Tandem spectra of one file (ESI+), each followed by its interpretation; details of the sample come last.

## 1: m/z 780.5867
main peaks (>10%): 146.9812 [C2H5NaO4P+], 184.0723, 721.5123 [C40H75NaO7P+ loss of C3H9N], 780.5911 [precursor]
other peaks (<10%): 86.0971, 104.1053, 124.9960, 185.0754, 293.2820, 575.5350, 597.5178, 598.5536, 722.5251
-> The ion is C43H84NNaO7P+. Class: Glycerophospholipids. RT = 9.1 min

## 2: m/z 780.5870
main peaks (>10%): 146.9787, 184.0735, 721.5098 [C40H75NaO7P+ loss of C3H9N], 780.5872 [precursor]
other peaks (<10%): 185.0764, 293.2780, 575.5418, 598.5497, 605.5488, 722.5165, 723.5297 [C40H77NaO7P+ loss of C3H7N]
-> The ion is C43H84NNaO7P+. Class: Glycerophospholipids. RT = 8.8 min

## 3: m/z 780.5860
main peaks (>10%): 146.9819 [C2H5NaO4P+], 184.0728, 721.5157 [C40H75NaO7P+ loss of C3H9N], 722.5182, 780.5881 [precursor]
other peaks (<10%): 124.9999, 185.0773, 293.2845, 575.5363, 597.5247, 605.5566, 721.4279, 723.5079
-> The ion is C43H84NNaO7P+. RT = 9.1 min

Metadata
Mass spectrometer: maXis
Study design: Global FoodOmics survey of fruit and vegetable metabolomes from many different foods, extracted with ethanol and profiled by untargeted LC-MS/MS. Each food item is a separate sample, with blanks and a standard mix as controls.
Run details: method: C18 RP-UHPLC positive maXis; run type: blank
Title: GFOP - Food - Plate16 fruit/veg
Keywords: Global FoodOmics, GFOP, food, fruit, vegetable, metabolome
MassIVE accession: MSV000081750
